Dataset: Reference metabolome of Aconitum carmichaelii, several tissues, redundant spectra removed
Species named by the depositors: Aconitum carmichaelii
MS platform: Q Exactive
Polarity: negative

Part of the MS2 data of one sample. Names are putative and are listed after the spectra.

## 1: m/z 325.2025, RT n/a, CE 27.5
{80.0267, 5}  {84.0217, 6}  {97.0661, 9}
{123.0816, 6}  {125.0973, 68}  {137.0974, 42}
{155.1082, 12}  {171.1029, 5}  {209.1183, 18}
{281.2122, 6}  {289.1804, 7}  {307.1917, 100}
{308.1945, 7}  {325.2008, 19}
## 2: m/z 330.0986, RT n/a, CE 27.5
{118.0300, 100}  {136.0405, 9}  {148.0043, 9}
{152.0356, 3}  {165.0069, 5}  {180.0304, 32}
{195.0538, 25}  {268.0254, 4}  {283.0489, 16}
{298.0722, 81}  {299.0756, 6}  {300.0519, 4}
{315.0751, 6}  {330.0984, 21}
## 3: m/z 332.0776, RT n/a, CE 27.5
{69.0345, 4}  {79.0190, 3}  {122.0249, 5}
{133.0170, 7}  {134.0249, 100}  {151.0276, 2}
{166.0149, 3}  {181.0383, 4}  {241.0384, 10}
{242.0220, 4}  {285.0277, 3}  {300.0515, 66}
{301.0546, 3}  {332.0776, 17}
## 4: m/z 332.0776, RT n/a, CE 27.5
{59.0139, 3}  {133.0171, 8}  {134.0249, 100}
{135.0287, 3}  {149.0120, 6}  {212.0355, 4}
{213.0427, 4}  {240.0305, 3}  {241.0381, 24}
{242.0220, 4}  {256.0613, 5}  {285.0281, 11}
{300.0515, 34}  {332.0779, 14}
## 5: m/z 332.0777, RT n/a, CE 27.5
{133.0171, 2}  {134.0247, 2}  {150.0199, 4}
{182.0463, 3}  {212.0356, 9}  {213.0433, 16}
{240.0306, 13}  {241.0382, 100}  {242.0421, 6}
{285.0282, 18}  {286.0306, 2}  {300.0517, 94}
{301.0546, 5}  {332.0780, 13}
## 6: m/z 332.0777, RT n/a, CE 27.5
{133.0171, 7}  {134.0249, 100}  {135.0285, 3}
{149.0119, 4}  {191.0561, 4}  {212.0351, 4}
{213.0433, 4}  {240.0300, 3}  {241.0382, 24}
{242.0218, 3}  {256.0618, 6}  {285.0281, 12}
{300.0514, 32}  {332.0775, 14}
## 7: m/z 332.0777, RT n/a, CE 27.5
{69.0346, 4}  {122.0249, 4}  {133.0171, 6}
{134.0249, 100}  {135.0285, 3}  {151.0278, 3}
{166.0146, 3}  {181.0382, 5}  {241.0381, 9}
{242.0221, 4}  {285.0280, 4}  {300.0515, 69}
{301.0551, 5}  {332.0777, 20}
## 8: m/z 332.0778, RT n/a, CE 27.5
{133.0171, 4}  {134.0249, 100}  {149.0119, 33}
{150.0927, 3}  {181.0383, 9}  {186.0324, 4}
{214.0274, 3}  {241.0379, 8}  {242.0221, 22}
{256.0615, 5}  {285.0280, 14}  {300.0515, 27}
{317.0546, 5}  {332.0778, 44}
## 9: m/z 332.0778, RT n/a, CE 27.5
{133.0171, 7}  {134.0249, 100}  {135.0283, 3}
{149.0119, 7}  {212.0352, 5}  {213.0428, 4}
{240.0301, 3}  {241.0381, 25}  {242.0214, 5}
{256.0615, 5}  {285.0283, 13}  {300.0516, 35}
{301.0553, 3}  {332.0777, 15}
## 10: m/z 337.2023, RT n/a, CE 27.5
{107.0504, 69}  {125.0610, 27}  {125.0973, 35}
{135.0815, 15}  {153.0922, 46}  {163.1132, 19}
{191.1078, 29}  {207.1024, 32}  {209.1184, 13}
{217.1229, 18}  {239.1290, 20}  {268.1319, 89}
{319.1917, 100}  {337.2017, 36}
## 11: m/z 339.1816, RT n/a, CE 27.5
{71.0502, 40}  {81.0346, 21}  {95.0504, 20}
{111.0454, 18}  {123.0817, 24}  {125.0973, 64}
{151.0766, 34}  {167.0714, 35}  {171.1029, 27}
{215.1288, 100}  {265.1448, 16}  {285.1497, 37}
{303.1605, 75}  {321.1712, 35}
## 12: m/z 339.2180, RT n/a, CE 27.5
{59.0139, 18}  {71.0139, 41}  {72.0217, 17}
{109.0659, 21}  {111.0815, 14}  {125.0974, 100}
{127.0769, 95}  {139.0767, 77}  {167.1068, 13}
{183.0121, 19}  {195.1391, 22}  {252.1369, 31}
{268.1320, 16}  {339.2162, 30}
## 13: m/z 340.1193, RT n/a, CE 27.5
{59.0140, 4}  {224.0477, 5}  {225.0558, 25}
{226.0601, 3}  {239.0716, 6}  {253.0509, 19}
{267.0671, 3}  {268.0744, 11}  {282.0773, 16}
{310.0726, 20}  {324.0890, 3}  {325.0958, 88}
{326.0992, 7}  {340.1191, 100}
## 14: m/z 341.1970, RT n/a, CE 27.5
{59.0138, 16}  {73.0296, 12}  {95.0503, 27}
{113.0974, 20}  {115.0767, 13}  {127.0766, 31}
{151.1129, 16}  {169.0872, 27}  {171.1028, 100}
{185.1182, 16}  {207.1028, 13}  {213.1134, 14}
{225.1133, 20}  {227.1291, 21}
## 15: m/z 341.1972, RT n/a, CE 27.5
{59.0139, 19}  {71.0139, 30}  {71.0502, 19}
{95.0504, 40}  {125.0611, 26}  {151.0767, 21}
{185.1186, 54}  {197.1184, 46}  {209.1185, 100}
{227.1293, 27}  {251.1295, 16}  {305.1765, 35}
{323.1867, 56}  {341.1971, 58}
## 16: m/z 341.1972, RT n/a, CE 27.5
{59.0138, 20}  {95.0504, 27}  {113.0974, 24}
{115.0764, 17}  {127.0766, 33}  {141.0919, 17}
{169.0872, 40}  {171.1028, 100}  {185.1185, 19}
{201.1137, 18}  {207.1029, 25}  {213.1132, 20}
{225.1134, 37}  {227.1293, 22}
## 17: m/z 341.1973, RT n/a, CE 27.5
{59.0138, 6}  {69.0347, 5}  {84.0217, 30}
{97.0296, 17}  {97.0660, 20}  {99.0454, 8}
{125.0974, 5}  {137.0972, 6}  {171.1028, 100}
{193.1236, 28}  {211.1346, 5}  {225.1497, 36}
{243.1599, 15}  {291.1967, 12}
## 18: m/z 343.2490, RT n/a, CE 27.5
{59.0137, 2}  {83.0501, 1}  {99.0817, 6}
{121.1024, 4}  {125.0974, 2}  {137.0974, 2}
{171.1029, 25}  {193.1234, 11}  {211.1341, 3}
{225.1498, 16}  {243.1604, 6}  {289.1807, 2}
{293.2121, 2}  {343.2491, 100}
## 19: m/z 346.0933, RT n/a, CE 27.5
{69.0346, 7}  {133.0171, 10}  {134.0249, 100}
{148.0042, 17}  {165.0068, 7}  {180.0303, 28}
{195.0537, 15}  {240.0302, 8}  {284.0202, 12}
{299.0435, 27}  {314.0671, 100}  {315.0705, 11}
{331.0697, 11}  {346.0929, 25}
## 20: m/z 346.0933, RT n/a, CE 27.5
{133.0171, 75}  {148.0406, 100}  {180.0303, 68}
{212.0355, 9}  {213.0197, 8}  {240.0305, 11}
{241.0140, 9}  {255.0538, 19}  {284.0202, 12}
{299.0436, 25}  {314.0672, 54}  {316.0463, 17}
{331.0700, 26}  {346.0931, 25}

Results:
1 (325.2025): Likely formula C18H30O5 ([M-H]-, ion C18H29O5-). Likely class: Fatty Acyls.
Peak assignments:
- 97.0661 C6H9O-
- 123.0816 C8H11O-
- 125.0973 C8H13O-
- 137.0974 C9H13O- (C9H16O4 lost)
- 155.1082 C9H15O2- (C9H14O3 lost)
- 171.1029 C9H15O3- (C9H14O2 lost)
- 209.1183 C12H17O3- (C6H12O2 lost)
- 281.2122 C17H29O3- (CO2 lost)
- 289.1804 C18H25O3- (2 H2O lost)
- 307.1917 C18H27O4- (H2O lost)
- 325.2008 C18H29O5- (precursor)
2 (330.0986): Ion formula probably C17H16NO6-.
Peak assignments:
- 118.0300 C7H4NO-
- 136.0405 C7H6NO2- (C10H10O4 lost)
- 180.0304 C8H6NO4- (C9H10O2 lost)
- 195.0538 C9H9NO4-•
- 283.0489 C15H9NO5-•
- 298.0722 C16H12NO5- (CH4O lost)
- 330.0984 C17H16NO6- (precursor)
Candidates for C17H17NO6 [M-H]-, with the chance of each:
- N-(2-hydroxybenzoyl)-3,4,5-trimethoxybenzamide, COc1cc(C(=O)NC(=O)c2ccccc2O)cc(OC)c1OC (12%)
- COC(=O)C1=CNC=C(C(=O)OC)C1c1ccc(C(=O)OC)cc1 (9%)
- something else (79%)
3 (332.0776): Likely formula C16H15NO7 ([M-H]-, ion C16H14NO7-). Likely class: Benzene and substituted derivatives.
Peak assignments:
- 122.0249 C6H4NO2-
- 134.0249 C7H4NO2- (C9H10O5 lost)
- 300.0515 C15H10NO6- (CH4O lost)
- 332.0776 C16H14NO7- (precursor)
Candidates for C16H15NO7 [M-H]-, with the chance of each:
- COC(=O)c1c(NC(=O)c2cc(O)ccc2O)ccc(O)c1OC (in silico) (8%)
- COC(=O)c1cc(O)c(O)cc1NC(=O)c1cc(O)ccc1OC (5%)
- something else (87%)
4 (332.0776): Likely formula C16H15NO7 ([M-H]-, ion C16H14NO7-). Likely class: Benzene and substituted derivatives.
Peak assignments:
- 134.0249 C7H4NO2- (C9H10O5 lost)
- 241.0381 C13H7NO4-•
- 256.0613 C14H10NO4- (C2H4O3 lost)
- 300.0515 C15H10NO6- (CH4O lost)
- 332.0779 C16H14NO7- (precursor)
Candidates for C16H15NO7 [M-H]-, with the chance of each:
- COC(=O)c1c(NC(=O)c2cc(O)ccc2O)ccc(O)c1OC (in silico) (8%)
- COC(=O)c1cc(O)c(O)cc1NC(=O)c1cc(O)ccc1OC (5%)
- something else (87%)
5 (332.0777): Likely formula C16H15NO7 ([M-H]-, ion C16H14NO7-). Likely class: Benzene and substituted derivatives.
Peak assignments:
- 150.0199 C7H4NO3- (C9H10O4 lost)
- 213.0433 C12H7NO3-•
- 241.0382 C13H7NO4-•
- 300.0517 C15H10NO6- (CH4O lost)
- 332.0780 C16H14NO7- (precursor)
Candidates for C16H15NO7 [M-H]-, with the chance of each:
- COC(=O)c1cc(O)c(O)cc1NC(=O)c1cc(O)ccc1OC (20%)
- something else (80%)
6 (332.0777): Likely formula C16H15NO7 ([M-H]-, ion C16H14NO7-). Likely class: Benzene and substituted derivatives.
Peak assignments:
- 134.0249 C7H4NO2- (C9H10O5 lost)
- 241.0382 C13H7NO4-•
- 256.0618 C14H10NO4- (C2H4O3 lost)
- 300.0514 C15H10NO6- (CH4O lost)
- 332.0775 C16H14NO7- (precursor)
Candidates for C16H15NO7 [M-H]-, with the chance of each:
- COC(=O)c1c(NC(=O)c2cc(O)ccc2O)ccc(O)c1OC (in silico) (8%)
- COC(=O)c1cc(O)c(O)cc1NC(=O)c1cc(O)ccc1OC (5%)
- something else (87%)
7 (332.0777): Likely formula C16H15NO7 ([M-H]-, ion C16H14NO7-). Likely class: Benzene and substituted derivatives.
Peak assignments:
- 134.0249 C7H4NO2- (C9H10O5 lost)
- 300.0515 C15H10NO6- (CH4O lost)
- 332.0777 C16H14NO7- (precursor)
Candidates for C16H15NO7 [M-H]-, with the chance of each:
- COC(=O)c1c(NC(=O)c2cc(O)ccc2O)ccc(O)c1OC (in silico) (8%)
- COC(=O)c1cc(O)c(O)cc1NC(=O)c1cc(O)ccc1OC (5%)
- something else (87%)
8 (332.0778): Likely formula C16H15NO7 ([M-H]-, ion C16H14NO7-). Likely class: Benzene and substituted derivatives.
Peak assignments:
- 134.0249 C7H4NO2- (C9H10O5 lost)
- 256.0615 C14H10NO4- (C2H4O3 lost)
- 300.0515 C15H10NO6- (CH4O lost)
- 332.0778 C16H14NO7- (precursor)
Candidates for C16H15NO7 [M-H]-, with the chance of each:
- COC(=O)c1c(NC(=O)c2cc(O)ccc2O)ccc(O)c1OC (in silico) (8%)
- COC(=O)c1cc(O)c(O)cc1NC(=O)c1cc(O)ccc1OC (5%)
- something else (87%)
9 (332.0778): Likely formula C16H15NO7 ([M-H]-, ion C16H14NO7-). Likely class: Benzene and substituted derivatives.
Peak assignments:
- 134.0249 C7H4NO2- (C9H10O5 lost)
- 241.0381 C13H7NO4-•
- 256.0615 C14H10NO4- (C2H4O3 lost)
- 300.0516 C15H10NO6- (CH4O lost)
- 332.0777 C16H14NO7- (precursor)
Candidates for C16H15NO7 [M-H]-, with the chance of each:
- COC(=O)c1c(NC(=O)c2cc(O)ccc2O)ccc(O)c1OC (in silico) (8%)
- COC(=O)c1cc(O)c(O)cc1NC(=O)c1cc(O)ccc1OC (5%)
- something else (87%)
10 (337.2023): Likely formula C19H30O5 ([M-H]-, ion C19H29O5-).
Peak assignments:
- 107.0504 C7H7O-
- 125.0610 C7H9O2-
- 125.0973 C8H13O-
- 135.0815 C9H11O-
- 153.0922 C9H13O2- (C10H16O3 lost)
- 163.1132 C11H15O- (C8H14O4 lost)
- 191.1078 C12H15O2- (C7H14O3 lost)
- 207.1024 C12H15O3- (C7H14O2 lost)
- 209.1184 C12H17O3- (C7H12O2 lost)
- 217.1229 C14H17O2- (C5H12O3 lost)
- 239.1290 C13H19O4- (C6H10O lost)
- 268.1319 C14H20O5-•
- 319.1917 C19H27O4- (H2O lost)
- 337.2017 C19H29O5- (precursor)
11 (339.1816): The ion is C18H27O6-.
Peak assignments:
- 71.0502 C4H7O-
- 81.0346 C5H5O-
- 95.0504 C6H7O-
- 111.0454 C6H7O2-
- 123.0817 C8H11O-
- 125.0973 C8H13O-
- 151.0766 C9H11O2- (C9H16O4 lost)
- 167.0714 C9H11O3- (C9H16O3 lost)
- 171.1029 C9H15O3- (C9H12O3 lost)
- 215.1288 C11H19O4- (C7H8O2 lost)
- 265.1448 C15H21O4- (C3H6O2 lost)
- 285.1497 C18H21O3- (3 H2O lost)
- 303.1605 C18H23O4- (2 H2O lost)
- 321.1712 C18H25O5- (H2O lost)
12 (339.2180): Likely formula C19H32O5 ([M-H]-, ion C19H31O5-).
Peak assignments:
- 59.0139 C2H3O2-
- 71.0139 C3H3O2-
- 109.0659 C7H9O-
- 111.0815 C7H11O-
- 125.0974 C8H13O-
- 127.0769 C7H11O2-
- 139.0767 C8H11O2-
- 195.1391 C12H19O2- (C7H12O3 lost)
- 252.1369 C14H20O4-•
- 268.1320 C14H20O5-•
- 339.2162 C19H31O5- (precursor)
13 (340.1193): The ion is C19H18NO5-.
Peak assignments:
- 59.0140 C2H3O2-
- 225.0558 C14H9O3- (C5H9NO2 lost)
- 239.0716 C15H11O3- (C4H7NO2 lost)
- 253.0509 C15H9O4- (C4H9NO lost)
- 268.0744 C16H12O4-•
- 282.0773 C16H12NO4- (C3H6O lost)
- 310.0726 C17H12NO5- (C2H6 lost)
- 325.0958 C18H15NO5-•
- 340.1191 C19H18NO5- (precursor)
14 (341.1970): The ion is C18H29O6-.
Peak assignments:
- 59.0138 C2H3O2-
- 73.0296 C3H5O2-
- 95.0503 C6H7O-
- 113.0974 C7H13O-
- 115.0767 C6H11O2-
- 127.0766 C7H11O2-
- 151.1129 C10H15O- (C8H14O5 lost)
- 169.0872 C9H13O3- (C9H16O3 lost)
- 171.1028 C9H15O3- (C9H14O3 lost)
- 185.1182 C10H17O3- (C8H12O3 lost)
- 207.1028 C12H15O3- (C6H14O3 lost)
- 213.1134 C11H17O4- (C7H12O2 lost)
- 225.1133 C12H17O4- (C6H12O2 lost)
- 227.1291 C12H19O4- (C6H10O2 lost)
15 (341.1972): Likely formula C18H30O6 ([M-H]-, ion C18H29O6-).
Peak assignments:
- 59.0139 C2H3O2-
- 71.0139 C3H3O2-
- 71.0502 C4H7O-
- 95.0504 C6H7O-
- 125.0611 C7H9O2-
- 151.0767 C9H11O2- (C9H18O4 lost)
- 185.1186 C10H17O3- (C8H12O3 lost)
- 197.1184 C11H17O3- (C7H12O3 lost)
- 209.1185 C12H17O3- (C6H12O3 lost)
- 227.1293 C12H19O4- (C6H10O2 lost)
- 251.1295 C14H19O4- (C4H10O2 lost)
- 305.1765 C18H25O4- (2 H2O lost)
- 323.1867 C18H27O5- (H2O lost)
- 341.1971 C18H29O6- (precursor)
16 (341.1972): Likely formula C18H30O6 ([M-H]-, ion C18H29O6-).
Peak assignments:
- 59.0138 C2H3O2-
- 95.0504 C6H7O-
- 113.0974 C7H13O-
- 115.0764 C6H11O2-
- 127.0766 C7H11O2-
- 141.0919 C8H13O2-
- 169.0872 C9H13O3- (C9H16O3 lost)
- 171.1028 C9H15O3- (C9H14O3 lost)
- 185.1185 C10H17O3- (C8H12O3 lost)
- 201.1137 C10H17O4- (C8H12O2 lost)
- 207.1029 C12H15O3- (C6H14O3 lost)
- 213.1132 C11H17O4- (C7H12O2 lost)
- 225.1134 C12H17O4- (C6H12O2 lost)
- 227.1293 C12H19O4- (C6H10O2 lost)
17 (341.1973): Likely formula C18H30O6 ([M-H]-, ion C18H29O6-).
Peak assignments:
- 59.0138 C2H3O2-
- 69.0347 C4H5O-
- 97.0296 C5H5O2-
- 97.0660 C6H9O-
- 99.0454 C5H7O2-
- 125.0974 C8H13O-
- 137.0972 C9H13O-
- 171.1028 C9H15O3- (C9H14O3 lost)
- 193.1236 C12H17O2- (C6H12O4 lost)
- 211.1346 C12H19O3- (C6H10O3 lost)
- 225.1497 C13H21O3- (C5H8O3 lost)
- 243.1599 C13H23O4- (C5H6O2 lost)
18 (343.2490): Likely formula C19H36O5 ([M-H]-, ion C19H35O5-). Likely class: Fatty Acyls.
Peak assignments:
- 59.0137 C2H3O2-
- 83.0501 C5H7O-
- 99.0817 C6H11O-
- 121.1024 C9H13-
- 125.0974 C8H13O-
- 137.0974 C9H13O-
- 171.1029 C9H15O3- (C10H20O2 lost)
- 211.1341 C12H19O3- (C7H16O2 lost)
- 225.1498 C13H21O3- (C6H14O2 lost)
- 243.1604 C13H23O4- (C6H12O lost)
- 293.2121 C18H29O3- (CH6O2 lost)
- 343.2491 C19H35O5- (precursor)
Candidates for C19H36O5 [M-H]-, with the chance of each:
- 9,13-dihydroxy-12-methoxyoctadec-10-enoic acid, CCCCCC(O)C(C=CC(O)CCCCCCCC(=O)O)OC (30%)
- 9,13-dihydroxy-10-methoxyoctadec-11-enoic acid, CCCCCC(O)C=CC(OC)C(O)CCCCCCCC(=O)O (5%)
- 12,13-dihydroxy-11-methoxy-9-octadecenoic acid, CCCCCC(O)C(O)C(C=CCCCCCCCC(=O)O)OC (4%)
- something else (61%)
19 (346.0933): Likely formula C17H17NO7 ([M-H]-, ion C17H16NO7-). Likely class: Benzene and substituted derivatives.
Peak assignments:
- 69.0346 C4H5O-
- 134.0249 C7H4NO2-
- 180.0303 C8H6NO4- (C9H10O3 lost)
- 195.0537 C9H9NO4-•
- 299.0435 C15H9NO6-•
- 314.0671 C16H12NO6- (CH4O lost)
- 331.0697 C16H13NO7-•
- 346.0929 C17H16NO7- (precursor)
20 (346.0933): Likely formula C17H17NO7 ([M-H]-, ion C17H16NO7-). Likely class: Benzene and substituted derivatives.
Peak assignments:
- 148.0406 C8H6NO2- (C9H10O5 lost)
- 180.0303 C8H6NO4- (C9H10O3 lost)
- 255.0538 C14H9NO4-•
- 299.0436 C15H9NO6-•
- 314.0672 C16H12NO6- (CH4O lost)
- 316.0463 C15H10NO7- (C2H6 lost)
- 331.0700 C16H13NO7-•
- 346.0931 C17H16NO7- (precursor)
